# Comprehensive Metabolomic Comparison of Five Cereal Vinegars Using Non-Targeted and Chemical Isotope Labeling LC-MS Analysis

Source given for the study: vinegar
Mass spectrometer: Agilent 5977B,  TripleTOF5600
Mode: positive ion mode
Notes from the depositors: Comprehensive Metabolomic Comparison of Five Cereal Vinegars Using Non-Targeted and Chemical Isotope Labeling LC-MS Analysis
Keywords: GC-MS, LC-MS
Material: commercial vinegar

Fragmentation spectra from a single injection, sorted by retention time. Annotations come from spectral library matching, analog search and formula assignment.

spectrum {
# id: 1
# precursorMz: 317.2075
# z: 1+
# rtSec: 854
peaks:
* [69.072,0.09]
* [86.098,0.69] "C5H12N+"
* [132.102,0.13] "C6H14NO2+"
* [158.118,1.00] "C8H16NO2+"
* [186.116,0.05]
}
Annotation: Ion C15H29N2O5+, likely [M+H]+ of C15H28N2O5; structure open. Likely class: Carboxylic acids and derivatives.

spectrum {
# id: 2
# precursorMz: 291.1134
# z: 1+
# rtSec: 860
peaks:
* [206.080,0.10]
* [217.091,0.04]
* [230.085,0.16] "C16H10N2+•"
* [231.090,0.15]
* [232.103,0.10]
* [233.104,0.05]
* [242.085,0.15] "C17H10N2+•"
* [243.091,1.00] "C17H11N2+"
* [244.103,0.05]
* [245.106,0.43]
* [259.088,0.06] "C17H11N2O+"
* [261.101,0.04] "C17H13N2O+"
* [273.103,0.09] "C18H13N2O+"
* [291.110,0.21] "precursor"
}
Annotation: Ion C18H15N2O2+, likely [M+H]+ of C18H14N2O2; structure open.

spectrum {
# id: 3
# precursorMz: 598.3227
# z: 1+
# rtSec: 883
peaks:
* [354.188,0.06] "C16H29NNaO6+"
* [451.266,0.31]
* [598.324,1.00] "precursor"
}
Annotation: Ion C29H45N5NaO7+, likely [M+Na]+ of C29H45N5O7; structure open. Likely class: Polypeptides. Another ion of the same compound would help confirm this.

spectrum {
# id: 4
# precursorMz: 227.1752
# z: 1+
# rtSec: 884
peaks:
* [69.072,0.16]
* [72.045,0.16] "C3H6NO+"
* [84.081,0.04]
* [85.043,0.07]
* [86.059,0.03]
* [86.097,1.00] "C5H12N+"
* [98.096,0.06] "C6H12N+"
* [114.092,0.25] "C6H12NO+"
* [126.088,0.04]
* [132.900,0.03]
* [154.159,0.76] "C10H20N+"
* [182.155,0.34] "C11H20NO+"
* [199.179,0.20]
* [227.173,0.38]
}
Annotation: Ion formula C12H23N2O2+; adduct and structure open. Likely class: Carboxylic acids and derivatives.

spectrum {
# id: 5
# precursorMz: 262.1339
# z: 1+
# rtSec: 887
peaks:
* [154.065,0.10] "C11H8N+"
* [169.076,0.06] "C11H9N2+"
* [181.076,0.17] "C12H9N2+"
* [182.084,0.07] "C12H10N2+•"
* [193.075,0.25] "C13H9N2+"
* [206.084,0.14] "C14H10N2+•"
* [207.090,0.13]
* [208.100,0.16] "C14H12N2+•"
* [220.088,0.11] "C14H10N3+"
* [221.101,0.08]
* [233.095,0.06] "C15H11N3+•"
* [243.094,0.07]
* [245.106,0.37] "C17H13N2+"
* [262.134,1.00] "precursor"
}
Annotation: Ion C17H16N3+, likely [M+H]+ of C17H15N3; structure open.

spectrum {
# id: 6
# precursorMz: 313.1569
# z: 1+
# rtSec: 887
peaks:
* [84.965,0.03]
* [91.054,0.24] "C7H7+ benzyl/tropylium"
* [93.069,0.16]
* [103.053,0.15]
* [120.080,1.00] "C8H10N+ phenylalanine immonium"
* [166.082,0.13]
* [313.158,0.56] "precursor"
}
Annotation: C18H20N2O3, seen as [M+H]+. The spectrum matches Phe-Phe, NC(Cc1ccccc1)C(=O)NC(Cc1ccccc1)C(=O)O (MSI level 2). Class: Carboxylic acids and derivatives.

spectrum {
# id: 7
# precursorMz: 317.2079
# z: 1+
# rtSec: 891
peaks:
* [69.071,0.05] "C5H9+"
* [86.098,0.53]
* [90.054,0.03]
* [102.058,0.04]
* [132.102,0.11] "C6H14NO2+"
* [158.117,1.00] "C8H16NO2+"
* [186.113,0.03]
}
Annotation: Ion C15H29N2O5+, likely [M+H]+ of C15H28N2O5; structure open. Likely class: Carboxylic acids and derivatives.

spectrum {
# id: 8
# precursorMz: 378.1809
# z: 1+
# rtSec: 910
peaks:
* [91.056,0.12]
* [143.073,0.37] "C10H9N+•"
* [144.084,0.08]
* [157.090,0.06]
* [158.096,1.00] "C11H12N+"
* [167.072,0.12] "C12H9N+•"
* [168.080,0.19] "C12H10N+"
* [170.094,0.12]
* [175.088,0.09] "C10H11N2O+"
* [185.107,0.12] "C12H13N2+"
* [196.076,0.13] "C13H10NO+"
* [221.087,0.11]
* [361.155,0.14] "C22H21N2O3+"
* [378.184,0.08] "precursor"
}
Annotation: Ion C22H24N3O3+, likely [M+H]+ of C22H23N3O3; structure open. Likely class: Carboxylic acids and derivatives.
Candidates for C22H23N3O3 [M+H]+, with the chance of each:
CC1NC(C(=O)NC(Cc2ccccc2)C(=O)O)Cc2c1[nH]c1ccccc21 (in silico), p=0.18
something else, p=0.82

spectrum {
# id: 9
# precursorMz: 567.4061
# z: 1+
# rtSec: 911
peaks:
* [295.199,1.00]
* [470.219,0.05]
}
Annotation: Ion formula C28H56N4NaO6+; adduct and structure open. Another ion of the same compound would help confirm this.

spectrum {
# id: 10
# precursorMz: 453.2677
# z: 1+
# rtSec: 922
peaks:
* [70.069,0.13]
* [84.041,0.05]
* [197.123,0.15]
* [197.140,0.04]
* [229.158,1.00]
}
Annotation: Ion formula C22H37N4O6+; adduct and structure open.

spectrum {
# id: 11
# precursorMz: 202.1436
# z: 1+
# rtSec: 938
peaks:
* [55.939,0.06]
* [56.945,0.06]
* [69.075,0.03]
* [73.935,0.13]
* [86.098,1.00] "C5H12N+"
* [100.930,0.15]
* [115.957,0.04]
* [128.106,0.40] "C7H14NO+"
* [140.107,0.04] "C8H14NO+"
* [184.132,0.61] "C10H18NO2+"
}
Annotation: Ion C10H20NO3+, likely [M+H]+ of C10H19NO3; structure open.

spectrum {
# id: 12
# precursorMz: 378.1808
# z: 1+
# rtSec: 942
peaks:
* [91.059,0.11]
* [128.049,0.07] "C9H6N+"
* [143.074,0.28] "C10H9N+•"
* [144.083,0.08]
* [156.077,0.08] "C6H10N3O2+"
* [158.096,1.00] "C11H12N+"
* [168.080,0.25] "C12H10N+"
* [170.093,0.09] "C7H12N3O2+"
* [175.086,0.24] "C10H11N2O+"
* [185.106,0.09] "C12H13N2+"
* [196.077,0.10] "C13H10NO+"
* [221.090,0.07]
* [335.129,0.09]
* [361.149,0.15]
}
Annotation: Ion C22H24N3O3+, likely [M+H]+ of C22H23N3O3; structure open. Likely class: Carboxylic acids and derivatives.
Candidates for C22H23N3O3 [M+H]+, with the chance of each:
CC1NC(C(=O)NC(Cc2ccccc2)C(=O)O)Cc2c1[nH]c1ccccc21 (in silico), p=0.18
something else, p=0.82

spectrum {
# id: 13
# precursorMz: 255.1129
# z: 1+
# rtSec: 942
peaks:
* [127.054,0.31] "C10H7+"
* [128.060,0.09]
* [140.050,0.07] "C10H6N+"
* [152.061,0.05]
* [154.065,0.67] "C11H8N+"
* [179.065,0.10]
* [180.066,0.11]
* [181.076,1.00] "C12H9N2+"
* [199.090,0.06]
* [209.076,0.12]
}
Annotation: Ion C15H15N2O2+, likely [M+H]+ of C15H14N2O2; structure open.
Candidates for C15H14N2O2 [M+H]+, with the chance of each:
ethyl 2-(9H-pyrido[3,4-b]indol-1-yl)acetate, CCOC(=O)Cc1nccc2c1[nH]c1ccccc12, p=0.06
CCOC(=O)c1cc2c([nH]c3ccccc32)c(C)n1, p=0.05
Oxopropaline G, Cc1cnc(C(=O)CCO)c2[nH]c3ccccc3c12, p=0.05
something else, p=0.84

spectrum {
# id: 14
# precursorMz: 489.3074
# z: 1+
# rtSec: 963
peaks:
* [70.068,0.21]
* [86.099,0.07]
* [120.080,0.13] "C8H10N+"
* [183.143,0.27]
* [211.140,0.41] "C6H19N4O4+"
* [217.132,0.27]
* [229.158,0.03]
* [245.125,0.30] "C9H17N4O4+"
* [245.141,0.08] "C13H17N4O+"
* [245.184,0.04]
* [342.236,0.30]
* [358.206,0.28] "C24H26N2O+•"
* [471.286,0.11]
* [489.310,1.00] "precursor"
}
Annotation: Ion C26H41N4O5+, likely [M+H]+ of C26H40N4O5; structure open. Likely class: Polypeptides.

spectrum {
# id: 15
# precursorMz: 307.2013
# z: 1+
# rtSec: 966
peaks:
* [69.072,0.07]
* [82.987,0.04]
* [84.956,0.04]
* [86.097,0.40] "C5H12N+"
* [91.056,0.03]
* [103.053,0.13] "C8H7+"
* [120.082,1.00] "C8H10N+"
* [194.115,0.71]
* [214.953,0.06]
}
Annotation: Ion C17H27N2O3+, likely [M+H]+ of C17H26N2O3; structure open. Likely class: Carboxylic acids and derivatives.
Candidates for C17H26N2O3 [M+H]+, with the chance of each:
CCOC(=O)C(Cc1ccccc1)NC(=O)C(N)CC(C)C, p=0.07
CCOC(=O)C(Cc1ccccc1)NC(=O)C(N)C(C)CC (in silico), p=0.06
something else, p=0.87

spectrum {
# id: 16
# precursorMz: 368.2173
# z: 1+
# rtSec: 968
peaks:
* [70.065,0.13] "C4H8N+"
* [84.045,0.18] "C4H6NO+"
* [86.098,0.24]
* [120.081,0.05] "C8H10N+"
* [144.103,1.00] "C7H14NO2+"
* [149.032,0.05]
* [166.082,0.05] "C4H12N3O4+"
* [197.134,0.28] "C15H17+"
* [252.887,0.10]
* [368.220,0.38] "precursor"
}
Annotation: Ion C18H30N3O5+, likely [M+H]+ of C18H29N3O5; structure open. Likely class: Carboxylic acids and derivatives.
Candidates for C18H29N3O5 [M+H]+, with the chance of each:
CCOC(=O)C1CCCN1C(=O)C(NC(=O)C1CCC(=O)N1)C(C)CC (in silico), p=0.10
something else, p=0.90

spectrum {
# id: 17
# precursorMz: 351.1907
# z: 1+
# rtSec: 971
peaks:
* [69.070,0.04]
* [79.054,0.02]
* [86.097,0.31] "C5H12N+"
* [102.058,0.04]
* [103.053,0.04]
* [120.082,0.45] "C8H10N+"
* [149.062,0.02]
* [158.118,1.00] "C8H16NO2+"
* [166.087,0.32] "C9H12NO2+"
* [186.111,0.08]
}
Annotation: Ion C18H27N2O5+, likely [M+H]+ of C18H26N2O5; structure open.
Candidates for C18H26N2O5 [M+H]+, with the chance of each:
CCC(C)C(NC(=O)C(C)O)C(=O)NC(Cc1ccccc1)C(=O)O (in silico), p=0.15
CC(C)CC(NC(=O)C(C)O)C(=O)NC(Cc1ccccc1)C(=O)O (in silico), p=0.03
something else, p=0.82

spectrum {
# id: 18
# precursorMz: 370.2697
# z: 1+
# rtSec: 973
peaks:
* [69.074,0.05]
* [70.067,0.32]
* [86.096,0.09] "C5H12N+"
* [86.102,0.04]
* [144.100,0.11]
* [160.132,0.22] "C8H18NO2+"
* [183.148,0.15]
* [211.140,0.09]
* [257.185,1.00] "C13H25N2O3+"
* [370.266,0.08] "precursor"
}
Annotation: Ion C19H36N3O4+, likely [M+H]+ of C19H35N3O4; structure open. Likely class: Carboxylic acids and derivatives.

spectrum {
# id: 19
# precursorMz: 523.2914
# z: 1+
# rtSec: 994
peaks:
* [70.067,0.17]
* [86.097,0.04]
* [120.083,0.11]
* [147.069,0.03]
* [233.173,0.03]
* [263.137,1.00] "C9H19N4O5+"
* [523.287,0.14] "precursor"
}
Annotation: Ion formula C29H39N4O5+; adduct and structure open.

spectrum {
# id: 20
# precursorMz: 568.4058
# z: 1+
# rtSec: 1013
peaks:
* [86.098,0.21]
* [116.071,0.04]
* [199.180,0.54] "C11H23N2O+"
* [227.175,0.92]
* [229.153,0.13]
* [267.246,0.02]
* [295.235,0.09] "C12H31N4O4+"
* [340.260,1.00] "C18H34N3O3+"
* [425.350,0.26]
* [453.344,0.77] "C24H45N4O4+"
* [568.406,0.24] "precursor"
}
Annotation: Ion C29H54N5O6+, likely [M+H]+ of C29H53N5O6; structure open. Likely class: Polypeptides.
Candidates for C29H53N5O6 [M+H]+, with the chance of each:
CCC(C)C(N)C(=O)NC(CC(C)C)C(=O)NC(C(=O)NC(C(=O)N1CCCC1C(=O)O)C(C)CC)C(C)CC (in silico), p=0.07
CCC(C)C(NC(=O)C(CC(C)C)NC(=O)C(N)CC(C)C)C(=O)NC(CC(C)C)C(=O)N1CCCC1C(=O)O (in silico), p=0.03
something else, p=0.90

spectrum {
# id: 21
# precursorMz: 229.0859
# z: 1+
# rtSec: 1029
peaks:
* [77.039,0.13] "C6H5+"
* [81.035,0.40] "C5H5O+"
* [103.054,0.09] "C8H7+"
* [115.053,0.15]
* [127.054,0.18] "C10H7+"
* [128.060,0.21]
* [129.070,0.14] "C10H9+"
* [152.062,0.32] "C12H8+•"
* [153.070,0.49] "C12H9+"
* [154.078,0.15] "C12H10+•"
* [155.085,0.34] "C12H11+"
* [165.070,0.33] "C13H9+"
* [183.080,1.00] "C13H11O+"
* [211.073,0.11]
}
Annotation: Ion C14H13O3+, likely [M+H]+ of C14H12O3; structure open.

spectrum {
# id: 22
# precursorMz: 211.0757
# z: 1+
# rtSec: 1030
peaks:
* [53.042,0.17]
* [77.040,0.30]
* [81.035,0.62] "C5H5O+"
* [103.055,0.16] "C8H7+"
* [115.054,0.30] "C9H7+"
* [127.053,0.32] "C10H7+"
* [128.062,0.48] "C10H8+•"
* [129.069,0.23] "C10H9+"
* [152.062,0.57] "C12H8+•"
* [153.069,0.84] "C12H9+"
* [154.077,0.31] "C12H10+•"
* [155.085,0.43] "C12H11+"
* [165.069,0.42] "C13H9+"
* [183.081,1.00] "C13H11O+"
}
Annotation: Ion formula C14H11O2+; adduct and structure open.

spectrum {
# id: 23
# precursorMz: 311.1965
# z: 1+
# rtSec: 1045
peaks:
* [73.049,0.12]
* [84.963,0.06]
* [103.053,0.06] "C8H7+"
* [105.073,0.06]
* [107.088,0.06]
* [120.081,1.00] "C8H10N+"
* [191.005,0.06]
* [192.102,0.64] "C11H14NO2+"
* [194.124,0.07]
* [207.030,0.32]
* [220.096,0.12]
* [221.085,0.16]
* [265.075,0.07]
* [266.136,0.06]
}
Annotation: Ion formula C16H27N2O4+; adduct and structure open.
Candidates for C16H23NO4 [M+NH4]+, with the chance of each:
CC(O)C(=O)NC(Cc1ccccc1)C(=O)OC(C)(C)C, p=0.23
something else, p=0.77

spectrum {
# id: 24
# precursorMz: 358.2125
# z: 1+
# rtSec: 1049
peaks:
* [72.083,0.09]
* [115.037,0.14]
* [127.083,0.17]
* [143.074,0.37] "C10H9N+•"
* [144.076,0.19] "C5H10N3O2+"
* [158.095,1.00]
* [165.071,0.11] "C13H9+"
* [167.074,0.09]
* [168.076,0.47] "C7H10N3O2+"
* [170.104,0.20]
* [196.084,0.12] "C9H12N2O3+•"
* [215.021,0.08]
* [341.083,0.44]
* [341.186,0.13] "C20H25N2O3+"
}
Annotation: Ion C20H28N3O3+, likely [M+H]+ of C20H27N3O3; structure open.
Candidates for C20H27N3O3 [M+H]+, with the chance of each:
CCOC(=O)C(NC(=O)C1Cc2c([nH]c3ccccc23)C(C)N1)C(C)C (in silico), p=0.13
something else, p=0.87

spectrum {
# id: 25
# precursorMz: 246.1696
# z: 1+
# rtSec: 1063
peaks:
* [67.056,0.18] "C5H7+"
* [81.075,0.21]
* [91.053,0.19]
* [95.048,0.16] "C6H7O+"
* [97.069,0.17]
* [119.086,0.33] "C9H11+"
* [129.073,0.21]
* [147.118,1.00] "C11H15+"
* [157.102,0.29] "C12H13+"
* [165.121,0.15]
* [165.135,0.22]
* [175.112,0.51] "C12H15O+"
* [211.137,0.93]
* [228.115,0.28]
}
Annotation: Ion formula C12H24NO4+; adduct and structure open. Another ion of the same compound would help confirm this.

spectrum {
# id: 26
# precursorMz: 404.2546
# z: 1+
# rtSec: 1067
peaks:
* [69.073,0.03]
* [70.067,0.46]
* [86.098,0.05] "C5H12N+"
* [103.054,0.04]
* [120.082,0.21] "C8H10N+"
* [126.054,0.02]
* [160.132,0.19] "C8H18NO2+"
* [183.147,0.10]
* [217.048,0.04]
* [217.132,0.18]
* [245.127,0.19] "C14H17N2O2+"
* [257.185,1.00] "C13H25N2O3+"
* [404.252,0.41] "precursor"
}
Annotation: Ion C22H34N3O4+, likely [M+H]+ of C22H33N3O4; structure open. Likely class: Polypeptides.

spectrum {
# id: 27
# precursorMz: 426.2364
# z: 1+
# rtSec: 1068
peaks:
* [236.108,0.01]
* [236.127,0.06] "C11H19NNaO3+"
* [277.142,0.05]
* [279.167,0.12] "C13H24N2NaO3+"
* [307.159,0.02] "C20H21NO2+•"
* [335.183,0.23]
* [426.234,1.00] "precursor"
}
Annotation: Ion C22H33N3NaO4+, likely [M+Na]+ of C22H33N3O4; structure open. Likely class: Polypeptides. Another ion of the same compound would help confirm this.

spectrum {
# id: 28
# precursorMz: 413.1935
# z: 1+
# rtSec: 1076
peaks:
* [71.090,0.01]
* [167.061,0.04]
* [301.141,0.20] "C16H22NaO4+"
* [369.207,0.04] "C21H30NaO4+"
* [413.193,1.00] "precursor"
}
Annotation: Ion formula C22H30NaO6+; adduct and structure open.

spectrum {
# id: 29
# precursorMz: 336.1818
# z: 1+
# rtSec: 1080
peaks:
* [103.052,0.15]
* [107.086,0.04] "C8H11+"
* [119.074,0.03]
* [120.081,1.00] "C8H10N+"
* [125.087,0.05]
* [166.086,0.32] "C9H12NO2+"
* [272.164,0.54] "C17H22NO2+"
* [290.155,0.02]
* [290.176,0.25] "C17H24NO3+"
}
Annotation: Ion C18H26NO5+, likely [M+H]+ of C18H25NO5; structure open. Likely class: Carboxylic acids and derivatives.
Candidates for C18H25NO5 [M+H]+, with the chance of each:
9-[[(1S)-1-carboxy-2-phenylethyl]amino]-9-oxononanoic acid, O=C(O)CCCCCCCC(=O)NC(Cc1ccccc1)C(=O)O (in silico), p=0.21
something else, p=0.79

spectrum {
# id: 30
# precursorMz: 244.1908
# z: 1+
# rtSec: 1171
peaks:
* [55.057,0.45]
* [67.057,0.21]
* [69.072,0.29]
* [79.054,0.20] "C6H7+"
* [81.071,0.41] "C6H9+"
* [83.086,0.35] "C6H11+"
* [95.086,0.36] "C7H11+"
* [107.086,0.26] "C8H11+"
* [121.102,0.31] "C9H13+"
* [163.148,0.66] "C12H19+"
* [180.174,1.00] "C12H22N+"
* [208.171,0.85] "C13H22NO+"
* [209.153,0.20] "C13H21O2+"
* [226.183,0.59]
}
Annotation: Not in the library, but it fragments like Brassylic acid (O=C(O)CCCCCCCCCCCC(=O)O) offset by -0.9840 = +HN -O. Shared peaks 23, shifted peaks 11. That gives C13H25NO3 ([M+H]+). Likely change: O replaced by NH (such as acid to amide). Treat the relationship as a lead only.
